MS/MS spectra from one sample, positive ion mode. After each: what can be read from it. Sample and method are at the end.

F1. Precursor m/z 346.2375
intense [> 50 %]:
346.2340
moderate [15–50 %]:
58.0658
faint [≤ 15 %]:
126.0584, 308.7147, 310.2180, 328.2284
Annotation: Ion formula C21H32NO3+; adduct and structure open. RT 1.2 min.
Fragment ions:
- 58.0658 C3H8N+
- 310.2180 C21H28NO+ (2 H2O lost)
- 328.2284 C21H30NO2+ (H2O lost)
- 346.2340 C21H32NO3+ precursor
Candidates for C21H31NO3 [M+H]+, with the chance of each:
- CCN1CC2(C)C=CC(O)C34C5CC6CCC(O)(C(CC23)C14)C5C6O (in silico) 0.11
- C=C1C2CC3(C1O)C1CC4C5CCC(O)C4(C1N(CC)C5)C3CC2O 0.11
- CC(C)(C)CN1CC2(CO)CC(=O)CC(Cc3ccccc3)(C1)C2O 0.09
- something else 0.69

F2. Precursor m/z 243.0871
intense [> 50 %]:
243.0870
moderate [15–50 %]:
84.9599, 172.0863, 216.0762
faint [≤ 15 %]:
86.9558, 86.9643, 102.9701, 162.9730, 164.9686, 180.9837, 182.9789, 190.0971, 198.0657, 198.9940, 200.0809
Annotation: [M+H]+ of C12H10N4O2: lumichrome, Cc1cc2nc3[nH]c(=O)[nH]c(=O)c3nc2cc1C, or an isomer much like it. RT 1.8 min.
Fragment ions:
- 172.0863 C10H10N3+ (C2HNO2 lost)
- 198.0657 C11H8N3O+ (CH3NO lost)
- 200.0809 C11H10N3O+ (HNCO lost)
- 216.0762 C11H10N3O2+ (HCN lost)
- 243.0870 C12H11N4O2+ precursor
Candidates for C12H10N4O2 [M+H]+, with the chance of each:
- lumichrome, Cc1cc2nc3[nH]c(=O)[nH]c(=O)c3nc2cc1C 0.36
- Cc1cc2nc3[nH]c(=O)c(=O)[nH]c3nc2cc1C 0.05
- something else 0.59

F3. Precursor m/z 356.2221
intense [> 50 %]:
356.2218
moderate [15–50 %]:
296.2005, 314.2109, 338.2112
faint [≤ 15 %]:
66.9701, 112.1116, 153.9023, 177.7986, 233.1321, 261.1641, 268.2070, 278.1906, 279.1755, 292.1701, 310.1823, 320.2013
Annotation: Ion formula C22H30NO3+; adduct and structure open. RT 1.6 min.
Fragment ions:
- 112.1116 C7H14N+
- 261.1641 C20H21+ (C2H9NO3 lost)
- 268.2070 C19H26N+ (C3H4O3 lost)
- 278.1906 C20H24N+ (C2H6O3 lost)
- 279.1755 C20H23O+ (C2H7NO2 lost)
- 292.1701 C20H22NO+ (C2H8O2 lost)
- 296.2005 C20H26NO+ (C2H4O2 lost)
- 314.2109 C20H28NO2+ (C2H2O lost)
- 320.2013 C22H26NO+ (2 H2O lost)
- 338.2112 C22H28NO2+ (H2O lost)
- 356.2218 C22H30NO3+ precursor

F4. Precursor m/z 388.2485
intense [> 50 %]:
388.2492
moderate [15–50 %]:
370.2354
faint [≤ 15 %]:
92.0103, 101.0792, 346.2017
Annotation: Ion formula C23H34NO4+; adduct and structure open. RT 1.6 min.
Fragment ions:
- 346.2017 C20H28NO4+ (C3H6 lost)
- 370.2354 C23H32NO3+ (H2O lost)
- 388.2492 C23H34NO4+ precursor
Candidates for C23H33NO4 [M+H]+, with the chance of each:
- COC(=O)C1CC23C4=C(CCC41)CCC1CN4CC(C)C(O)(CCC12CO)C43 0.27
- something else 0.73

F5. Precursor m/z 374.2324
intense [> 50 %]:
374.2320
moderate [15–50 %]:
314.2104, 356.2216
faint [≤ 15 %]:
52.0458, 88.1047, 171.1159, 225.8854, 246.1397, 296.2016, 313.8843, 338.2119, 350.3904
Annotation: Ion formula C22H32NO4+; adduct and structure open. RT 1.5 min.
Fragment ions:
- 171.1159 C13H15+
- 246.1397 C19H18+•
- 296.2016 C20H26NO+ (C2H6O3 lost)
- 314.2104 C20H28NO2+ (C2H4O2 lost)
- 338.2119 C22H28NO2+ (2 H2O lost)
- 356.2216 C22H30NO3+ (H2O lost)
- 374.2320 C22H32NO4+ precursor

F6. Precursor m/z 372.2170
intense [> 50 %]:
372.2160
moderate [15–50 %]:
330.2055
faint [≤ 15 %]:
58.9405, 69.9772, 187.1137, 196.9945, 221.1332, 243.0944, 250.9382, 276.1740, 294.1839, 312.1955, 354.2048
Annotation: Ion formula C22H30NO4+; adduct and structure open. RT 1.4 min.
Fragment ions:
- 221.1332 C17H17+
- 276.1740 C20H22N+ (C2H8O4 lost)
- 294.1839 C20H24NO+ (C2H6O3 lost)
- 312.1955 C20H26NO2+ (C2H4O2 lost)
- 330.2055 C20H28NO3+ (C2H2O lost)
- 354.2048 C22H28NO3+ (H2O lost)
- 372.2160 C22H30NO4+ precursor

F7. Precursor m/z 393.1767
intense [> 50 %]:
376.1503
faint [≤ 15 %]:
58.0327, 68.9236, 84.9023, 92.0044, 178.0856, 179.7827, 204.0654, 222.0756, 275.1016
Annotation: Ion formula C18H25N4O6+; adduct and structure open. RT 2.2 min.
Fragment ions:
- 178.0856 C10H12NO2+
- 204.0654 C11H10NO3+
- 222.0756 C11H12NO4+
- 275.1016 C14H15N2O4+
- 376.1503 C18H22N3O6+ (NH3 lost)

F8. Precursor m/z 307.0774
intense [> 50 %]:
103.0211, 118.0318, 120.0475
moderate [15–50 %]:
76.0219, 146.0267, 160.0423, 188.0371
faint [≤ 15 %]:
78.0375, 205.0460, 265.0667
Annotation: Ion C11H19N2O4S2+, likely [M+H]+ of C11H18N2O4S2; structure open. RT 1.4 min.
Fragment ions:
- 76.0219 C2H6NS+
- 78.0375 C2H8NS+
- 103.0211 C4H7OS+
- 118.0318 C4H8NOS+
- 120.0475 C4H10NOS+
- 146.0267 C5H8NO2S+
- 160.0423 C6H10NO2S+
- 188.0371 C7H10NO3S+
- 205.0460 C7H13N2OS2+
- 265.0667 C9H17N2O3S2+ (C2H2O lost)
Candidates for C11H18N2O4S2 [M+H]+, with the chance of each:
- CC(=O)NC(CSC(C)=O)C(=O)NCCSC(C)=O 0.18
- something else 0.82

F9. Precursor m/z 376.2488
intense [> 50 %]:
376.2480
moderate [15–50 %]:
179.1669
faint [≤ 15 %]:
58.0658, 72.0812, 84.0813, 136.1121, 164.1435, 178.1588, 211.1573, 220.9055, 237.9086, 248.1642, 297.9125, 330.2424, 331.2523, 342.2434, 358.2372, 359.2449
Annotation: Ion C22H34NO4+, likely [M+H]+ of C22H33NO4; structure open. RT 0.8 min.
Fragment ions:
- 58.0658 C3H8N+
- 72.0812 C4H10N+
- 84.0813 C5H10N+
- 136.1121 C9H14N+
- 164.1435 C11H18N+
- 178.1588 C12H20N+
- 248.1642 C15H22NO2+
- 330.2424 C21H32NO2+ (CH2O2 lost)
- 358.2372 C22H32NO3+ (H2O lost)
- 359.2449 C22H33NO3+•
- 376.2480 C22H34NO4+ precursor

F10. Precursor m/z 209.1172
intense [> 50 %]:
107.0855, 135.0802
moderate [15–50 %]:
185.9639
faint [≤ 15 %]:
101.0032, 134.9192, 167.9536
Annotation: Ion formula C12H17O3+; adduct and structure open. RT 2.5 min.
Fragment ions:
- 107.0855 C8H11+
- 135.0802 C9H11O+ (C3H6O2 lost)
Candidates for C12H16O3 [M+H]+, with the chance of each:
- 3-(4-hydroxy-2,6-dimethylphenyl)-2-methylpropanoic acid, Cc1cc(O)cc(C)c1CC(C)C(=O)O 0.11
- something else 0.89

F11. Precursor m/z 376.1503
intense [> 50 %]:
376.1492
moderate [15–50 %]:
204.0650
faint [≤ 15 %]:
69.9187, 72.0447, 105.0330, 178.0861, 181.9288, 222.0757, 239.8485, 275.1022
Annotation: Ion formula C18H22N3O6+; adduct and structure open. Another ion of the same compound would help confirm this. RT 2.2 min.
Fragment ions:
- 72.0447 C3H6NO+
- 105.0330 C7H5O+
- 178.0861 C10H12NO2+
- 204.0650 C11H10NO3+
- 222.0757 C11H12NO4+
- 275.1022 C14H15N2O4+
- 376.1492 C18H22N3O6+ precursor

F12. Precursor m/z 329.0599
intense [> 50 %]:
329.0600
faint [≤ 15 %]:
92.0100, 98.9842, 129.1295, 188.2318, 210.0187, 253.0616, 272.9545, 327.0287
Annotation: Ion C11H18N2NaO4S2+, likely [M+Na]+ of C11H18N2O4S2; structure open. Another ion of the same compound would help confirm this. RT 1.5 min.
Fragment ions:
- 92.0100 C3H3NNaO+
- 210.0187 C7H9NNaO3S+
- 253.0616 C9H14N2NaO3S+ (C2H4OS lost)
- 329.0600 C11H18N2NaO4S2+ precursor

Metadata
Acquired on: LTQ Orbitrap
Preparation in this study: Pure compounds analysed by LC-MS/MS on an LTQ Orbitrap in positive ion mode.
Sample metadata: material: pure plant-isolated natural compound; method: LTQ Orbitrap, positive mode; run type: standard
Study: MSMS-Chooser-[PF078-Stds-01]
